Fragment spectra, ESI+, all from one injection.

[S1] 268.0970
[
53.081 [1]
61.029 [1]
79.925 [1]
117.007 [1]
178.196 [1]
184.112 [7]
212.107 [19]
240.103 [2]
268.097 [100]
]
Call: Composition C16H14NO3+; not identified further. Class: Coumarins and derivatives. RT = 9.7 min.
Peaks:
- 61.029: C2H5O2+
- 184.112: C13H14N+
- 212.107: C14H14NO+
- 240.103: C15H14NO2+
- 268.097: C16H14NO3+ (precursor)
Chance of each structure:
- Coumarin 343, O=C(O)c1cc2cc3c4c(c2oc1=O)CCCN4CCC3 as [M+H-H2O]+ 0.30
- Cc1cc(=O)oc2c1c(=O)n1c3c(cccc23)CCC1 as [M+H]+ 0.04
- something else 0.66

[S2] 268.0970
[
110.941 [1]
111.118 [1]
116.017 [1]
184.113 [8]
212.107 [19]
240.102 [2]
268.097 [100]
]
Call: Composition C16H14NO3+; not identified further. Class: Coumarins and derivatives. RT = 9.6 min.
Peaks:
- 184.113: C13H14N+
- 212.107: C14H14NO+
- 240.102: C15H14NO2+
- 268.097: C16H14NO3+ (precursor)
Chance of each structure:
- Coumarin 343, O=C(O)c1cc2cc3c4c(c2oc1=O)CCCN4CCC3 as [M+H-H2O]+ 0.30
- Cc1cc(=O)oc2c1c(=O)n1c3c(cccc23)CCC1 as [M+H]+ 0.04
- something else 0.66

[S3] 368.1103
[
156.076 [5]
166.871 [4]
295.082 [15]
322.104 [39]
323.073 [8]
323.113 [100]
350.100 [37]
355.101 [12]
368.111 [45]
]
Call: Composition C18H19NNaO6+; not identified further. Another ion of the same compound would help confirm this. RT = 9.1 min.
Peaks:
- 295.082: C15H14NNaO4+•
- 322.104: C17H17NNaO4+
- 323.113: C17H18NNaO4+•
- 350.100: C18H17NNaO5+
- 368.111: C18H19NNaO6+ (precursor)

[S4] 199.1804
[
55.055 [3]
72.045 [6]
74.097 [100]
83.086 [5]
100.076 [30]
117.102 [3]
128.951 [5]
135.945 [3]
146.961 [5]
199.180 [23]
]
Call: Ion C11H23N2O+, likely [M+H]+ of C11H22N2O; structure open. Class: Organic carbonic acids and derivatives. RT = 9.1 min.
Peaks:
- 72.045: C3H6NO+
- 74.097: C4H12N+
- 83.086: C6H11+
- 100.076: C5H10NO+
- 199.180: C11H23N2O+ (precursor)
Chance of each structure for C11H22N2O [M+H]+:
- 3-cyclohexyl-1,1-diethylurea, CCN(CC)C(=O)NC1CCCCC1 0.20
- something else 0.80

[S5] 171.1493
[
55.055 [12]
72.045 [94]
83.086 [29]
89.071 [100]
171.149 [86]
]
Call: Ion C9H19N2O+, likely [M+H]+ of C9H18N2O; structure open. RT = 9.7 min.
Peaks:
- 55.055: C4H7+
- 72.045: C3H6NO+
- 83.086: C6H11+
- 89.071: C3H9N2O+
- 171.149: C9H19N2O+ (precursor)
Chance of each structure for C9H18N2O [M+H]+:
- 3-Cyclohexyl-1,1-dimethylurea, CN(C)C(=O)NC1CCCCC1 0.24
- something else 0.76

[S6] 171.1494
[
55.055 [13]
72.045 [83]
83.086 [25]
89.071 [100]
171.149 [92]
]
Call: Ion C9H19N2O+, likely [M+H]+ of C9H18N2O; structure open. RT = 9.6 min.
Peaks:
- 55.055: C4H7+
- 72.045: C3H6NO+
- 83.086: C6H11+
- 89.071: C3H9N2O+
- 171.149: C9H19N2O+ (precursor)
Chance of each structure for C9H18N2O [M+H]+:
- 3-Cyclohexyl-1,1-dimethylurea, CN(C)C(=O)NC1CCCCC1 0.24
- something else 0.76

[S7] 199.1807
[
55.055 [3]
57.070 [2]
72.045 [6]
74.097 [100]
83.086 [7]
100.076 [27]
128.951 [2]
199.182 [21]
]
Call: Ion C11H23N2O+, likely [M+H]+ of C11H22N2O; structure open. Class: Organic carbonic acids and derivatives. RT = 9.5 min.
Peaks:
- 72.045: C3H6NO+
- 74.097: C4H12N+
- 83.086: C6H11+
- 100.076: C5H10NO+
- 199.182: C11H23N2O+ (precursor)
Chance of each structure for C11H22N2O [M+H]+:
- 3-cyclohexyl-1,1-diethylurea, CCN(CC)C(=O)NC1CCCCC1 0.20
- something else 0.80

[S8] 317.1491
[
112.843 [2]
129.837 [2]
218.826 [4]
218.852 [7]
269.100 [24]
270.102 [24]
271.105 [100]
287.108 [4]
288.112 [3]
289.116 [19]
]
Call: No annotation. RT = 9.1 min

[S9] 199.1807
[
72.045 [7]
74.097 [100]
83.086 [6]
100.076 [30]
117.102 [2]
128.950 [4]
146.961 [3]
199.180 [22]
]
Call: Ion C11H23N2O+, likely [M+H]+ of C11H22N2O; structure open. Class: Organic carbonic acids and derivatives. RT = 9.3 min.
Peaks:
- 72.045: C3H6NO+
- 74.097: C4H12N+
- 83.086: C6H11+
- 100.076: C5H10NO+
- 199.180: C11H23N2O+ (precursor)
Chance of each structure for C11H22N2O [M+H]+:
- 3-cyclohexyl-1,1-diethylurea, CCN(CC)C(=O)NC1CCCCC1 0.20
- something else 0.80

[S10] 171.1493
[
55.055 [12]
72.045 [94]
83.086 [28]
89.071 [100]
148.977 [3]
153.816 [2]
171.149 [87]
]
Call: Ion C9H19N2O+, likely [M+H]+ of C9H18N2O; structure open. RT = 9.3 min.
Peaks:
- 55.055: C4H7+
- 72.045: C3H6NO+
- 83.086: C6H11+
- 89.071: C3H9N2O+
- 171.149: C9H19N2O+ (precursor)
Chance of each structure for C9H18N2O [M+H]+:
- 3-Cyclohexyl-1,1-dimethylurea, CN(C)C(=O)NC1CCCCC1 0.24
- something else 0.76

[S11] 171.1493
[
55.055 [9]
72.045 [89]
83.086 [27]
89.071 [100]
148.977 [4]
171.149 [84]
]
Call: Ion C9H19N2O+, likely [M+H]+ of C9H18N2O; structure open. RT = 9.4 min.
Peaks:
- 55.055: C4H7+
- 72.045: C3H6NO+
- 83.086: C6H11+
- 89.071: C3H9N2O+
- 171.149: C9H19N2O+ (precursor)
Chance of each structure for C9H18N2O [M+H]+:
- 3-Cyclohexyl-1,1-dimethylurea, CN(C)C(=O)NC1CCCCC1 0.24
- something else 0.76

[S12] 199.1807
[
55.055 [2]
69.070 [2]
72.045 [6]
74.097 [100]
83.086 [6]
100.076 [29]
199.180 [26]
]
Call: Ion C11H23N2O+, likely [M+H]+ of C11H22N2O; structure open. Class: Organic carbonic acids and derivatives. RT = 9.7 min.
Peaks:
- 72.045: C3H6NO+
- 74.097: C4H12N+
- 83.086: C6H11+
- 100.076: C5H10NO+
- 199.180: C11H23N2O+ (precursor)
Chance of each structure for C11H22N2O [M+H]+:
- 3-cyclohexyl-1,1-diethylurea, CCN(CC)C(=O)NC1CCCCC1 0.20
- something else 0.80

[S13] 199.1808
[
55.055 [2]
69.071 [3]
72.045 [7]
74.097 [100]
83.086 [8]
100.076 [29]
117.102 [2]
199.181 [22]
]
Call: Ion C11H23N2O+, likely [M+H]+ of C11H22N2O; structure open. Class: Organic carbonic acids and derivatives. RT = 9.6 min.
Peaks:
- 72.045: C3H6NO+
- 74.097: C4H12N+
- 83.086: C6H11+
- 100.076: C5H10NO+
- 199.181: C11H23N2O+ (precursor)
Chance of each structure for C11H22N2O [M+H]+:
- 3-cyclohexyl-1,1-diethylurea, CCN(CC)C(=O)NC1CCCCC1 0.20
- something else 0.80

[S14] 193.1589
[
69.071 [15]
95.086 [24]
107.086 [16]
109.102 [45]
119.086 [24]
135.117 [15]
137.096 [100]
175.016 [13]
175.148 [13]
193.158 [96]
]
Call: Ion C13H21O+, likely [M+H]+ of C13H20O; structure open. RT = 9.7 min.
Peaks:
- 69.071: C5H9+
- 95.086: C7H11+
- 107.086: C8H11+
- 109.102: C8H13+
- 119.086: C9H11+
- 135.117: C10H15+
- 137.096: C9H13O+
- 175.148: C13H19+
- 193.158: C13H21O+ (precursor)
Chance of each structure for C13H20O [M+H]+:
- beta-ionone, CC(=O)C=CC1=C(C)CCCC1(C)C 0.29
- 2-methyl-3-(2,6,6-trimethylcyclohex-2-en-1-yl)prop-2-enal, CC(C=O)=CC1C(C)=CCCC1(C)C 0.04
- 3a,6-dimethyl-6a-propan-2-yl-3,4-dihydro-1H-pentalen-2-one, CC1=CCC2(C)CC(=O)CC12C(C)C 0.04
- CC(C)=C1CCC2(C)CC(=O)CC12C 0.03
- something else 0.60

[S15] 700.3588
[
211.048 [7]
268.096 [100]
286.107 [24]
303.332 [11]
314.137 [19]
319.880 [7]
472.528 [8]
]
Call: No annotation. RT = 9.1 min

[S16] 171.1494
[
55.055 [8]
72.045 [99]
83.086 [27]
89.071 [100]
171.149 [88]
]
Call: Ion C9H19N2O+, likely [M+H]+ of C9H18N2O; structure open. RT = 9.5 min.
Peaks:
- 55.055: C4H7+
- 72.045: C3H6NO+
- 83.086: C6H11+
- 89.071: C3H9N2O+
- 171.149: C9H19N2O+ (precursor)
Chance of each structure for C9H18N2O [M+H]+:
- 3-Cyclohexyl-1,1-dimethylurea, CN(C)C(=O)NC1CCCCC1 0.24
- something else 0.76

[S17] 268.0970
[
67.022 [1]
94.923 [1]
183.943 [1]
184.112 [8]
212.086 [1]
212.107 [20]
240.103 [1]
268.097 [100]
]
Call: Composition C16H14NO3+; not identified further. Class: Coumarins and derivatives. RT = 9.5 min.
Peaks:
- 184.112: C13H14N+
- 212.107: C14H14NO+
- 240.103: C15H14NO2+
- 268.097: C16H14NO3+ (precursor)

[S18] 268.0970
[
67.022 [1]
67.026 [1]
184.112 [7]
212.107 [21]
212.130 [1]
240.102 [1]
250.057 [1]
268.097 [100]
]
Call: Composition C16H14NO3+; not identified further. Class: Coumarins and derivatives. RT = 9.3 min.
Peaks:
- 184.112: C13H14N+
- 212.107: C14H14NO+
- 240.102: C15H14NO2+
- 268.097: C16H14NO3+ (precursor)

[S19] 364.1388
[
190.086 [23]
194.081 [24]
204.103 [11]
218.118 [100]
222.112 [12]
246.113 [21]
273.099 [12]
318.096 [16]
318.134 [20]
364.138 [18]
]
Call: Composition C18H22NO7+; not identified further. RT = 9.0 min.
Peaks:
- 190.086: C11H12NO2+
- 194.081: C10H12NO3+
- 204.103: C12H14NO2+
- 218.118: C13H16NO2+
- 222.112: C12H16NO3+
- 246.113: C14H16NO3+
- 273.099: C15H15NO4+•
- 318.134: C17H20NO5+
- 364.138: C18H22NO7+ (precursor)

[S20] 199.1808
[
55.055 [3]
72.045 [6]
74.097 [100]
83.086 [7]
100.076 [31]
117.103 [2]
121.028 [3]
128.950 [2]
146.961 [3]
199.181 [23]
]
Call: Ion C11H23N2O+, likely [M+H]+ of C11H22N2O; structure open. Class: Organic carbonic acids and derivatives. RT = 9.4 min.
Peaks:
- 72.045: C3H6NO+
- 74.097: C4H12N+
- 83.086: C6H11+
- 100.076: C5H10NO+
- 199.181: C11H23N2O+ (precursor)
Chance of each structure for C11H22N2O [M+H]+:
- 3-cyclohexyl-1,1-diethylurea, CCN(CC)C(=O)NC1CCCCC1 0.20
- something else 0.80

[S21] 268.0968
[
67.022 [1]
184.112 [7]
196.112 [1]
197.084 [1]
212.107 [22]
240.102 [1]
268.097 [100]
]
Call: Composition C16H14NO3+; not identified further. Class: Coumarins and derivatives. RT = 9.2 min.
Peaks:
- 184.112: C13H14N+
- 212.107: C14H14NO+
- 240.102: C15H14NO2+
- 268.097: C16H14NO3+ (precursor)
Chance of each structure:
- Coumarin 343, O=C(O)c1cc2cc3c4c(c2oc1=O)CCCN4CCC3 as [M+H-H2O]+ 0.30
- Cc1cc(=O)oc2c1c(=O)n1c3c(cccc23)CCC1 as [M+H]+ 0.04
- something else 0.66

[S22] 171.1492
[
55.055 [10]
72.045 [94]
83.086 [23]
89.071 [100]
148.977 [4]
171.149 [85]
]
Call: Ion C9H19N2O+, likely [M+H]+ of C9H18N2O; structure open. RT = 9.2 min.
Peaks:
- 55.055: C4H7+
- 72.045: C3H6NO+
- 83.086: C6H11+
- 89.071: C3H9N2O+
- 171.149: C9H19N2O+ (precursor)
Chance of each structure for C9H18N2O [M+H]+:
- 3-Cyclohexyl-1,1-dimethylurea, CN(C)C(=O)NC1CCCCC1 0.24
- something else 0.76

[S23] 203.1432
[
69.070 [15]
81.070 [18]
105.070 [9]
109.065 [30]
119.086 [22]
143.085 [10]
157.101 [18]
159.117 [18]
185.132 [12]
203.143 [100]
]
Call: Composition C14H19O+; not identified further. RT = 9.8 min.
Peaks:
- 69.070: C5H9+
- 81.070: C6H9+
- 105.070: C8H9+
- 109.065: C7H9O+
- 119.086: C9H11+
- 143.085: C11H11+
- 157.101: C12H13+
- 159.117: C12H15+
- 185.132: C14H17+
- 203.143: C14H19O+ (precursor)

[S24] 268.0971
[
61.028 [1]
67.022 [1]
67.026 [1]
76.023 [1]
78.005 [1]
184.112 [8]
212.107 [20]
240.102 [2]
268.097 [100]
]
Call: Composition C16H14NO3+; not identified further. Class: Coumarins and derivatives. RT = 9.4 min.
Peaks:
- 184.112: C13H14N+
- 212.107: C14H14NO+
- 240.102: C15H14NO2+
- 268.097: C16H14NO3+ (precursor)

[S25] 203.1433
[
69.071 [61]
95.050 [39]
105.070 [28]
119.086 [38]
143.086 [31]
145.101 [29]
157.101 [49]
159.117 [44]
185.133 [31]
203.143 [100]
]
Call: Composition C14H19O+; not identified further. RT = 9.7 min.
Peaks:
- 69.071: C5H9+
- 95.050: C6H7O+
- 105.070: C8H9+
- 119.086: C9H11+
- 143.086: C11H11+
- 145.101: C11H13+
- 157.101: C12H13+
- 159.117: C12H15+
- 185.133: C14H17+
- 203.143: C14H19O+ (precursor)

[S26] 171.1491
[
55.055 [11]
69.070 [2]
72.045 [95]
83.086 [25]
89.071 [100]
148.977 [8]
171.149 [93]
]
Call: Ion C9H19N2O+, likely [M+H]+ of C9H18N2O; structure open. RT = 9.1 min.
Peaks:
- 55.055: C4H7+
- 72.045: C3H6NO+
- 83.086: C6H11+
- 89.071: C3H9N2O+
- 171.149: C9H19N2O+ (precursor)
Chance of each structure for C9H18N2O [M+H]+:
- 3-Cyclohexyl-1,1-dimethylurea, CN(C)C(=O)NC1CCCCC1 0.24
- something else 0.76

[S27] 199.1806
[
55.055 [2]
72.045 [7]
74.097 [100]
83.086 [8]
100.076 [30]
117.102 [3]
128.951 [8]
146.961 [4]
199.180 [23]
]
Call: Ion C11H23N2O+, likely [M+H]+ of C11H22N2O; structure open. Class: Organic carbonic acids and derivatives. RT = 9.2 min.
Peaks:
- 72.045: C3H6NO+
- 74.097: C4H12N+
- 83.086: C6H11+
- 100.076: C5H10NO+
- 199.180: C11H23N2O+ (precursor)
Chance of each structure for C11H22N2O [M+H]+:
- 3-cyclohexyl-1,1-diethylurea, CCN(CC)C(=O)NC1CCCCC1 0.20
- something else 0.80

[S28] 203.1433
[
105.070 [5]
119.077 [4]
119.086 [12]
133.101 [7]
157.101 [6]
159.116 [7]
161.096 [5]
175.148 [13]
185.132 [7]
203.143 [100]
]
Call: Composition C14H19O+; not identified further. RT = 9.4 min.
Peaks:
- 105.070: C8H9+
- 119.086: C9H11+
- 133.101: C10H13+
- 157.101: C12H13+
- 159.116: C12H15+
- 161.096: C11H13O+
- 175.148: C13H19+
- 185.132: C14H17+
- 203.143: C14H19O+ (precursor)

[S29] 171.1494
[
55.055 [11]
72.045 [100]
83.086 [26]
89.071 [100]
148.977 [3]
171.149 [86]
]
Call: Ion C9H19N2O+, likely [M+H]+ of C9H18N2O; structure open. RT = 9.4 min.
Peaks:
- 55.055: C4H7+
- 72.045: C3H6NO+
- 83.086: C6H11+
- 89.071: C3H9N2O+
- 171.149: C9H19N2O+ (precursor)
Chance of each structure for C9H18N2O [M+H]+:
- 3-Cyclohexyl-1,1-dimethylurea, CN(C)C(=O)NC1CCCCC1 0.24
- something else 0.76

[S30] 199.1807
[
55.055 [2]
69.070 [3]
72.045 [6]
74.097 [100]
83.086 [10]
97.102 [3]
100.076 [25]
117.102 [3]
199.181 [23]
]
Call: Ion C11H23N2O+, likely [M+H]+ of C11H22N2O; structure open. Class: Organic carbonic acids and derivatives. RT = 9.6 min.
Peaks:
- 72.045: C3H6NO+
- 74.097: C4H12N+
- 83.086: C6H11+
- 100.076: C5H10NO+
- 199.181: C11H23N2O+ (precursor)
Chance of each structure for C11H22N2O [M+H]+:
- 3-cyclohexyl-1,1-diethylurea, CCN(CC)C(=O)NC1CCCCC1 0.20
- something else 0.80

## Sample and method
MS platform: Q Exactive HF
Preparation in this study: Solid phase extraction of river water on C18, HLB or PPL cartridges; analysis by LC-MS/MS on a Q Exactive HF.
Run type: pooled QC
Data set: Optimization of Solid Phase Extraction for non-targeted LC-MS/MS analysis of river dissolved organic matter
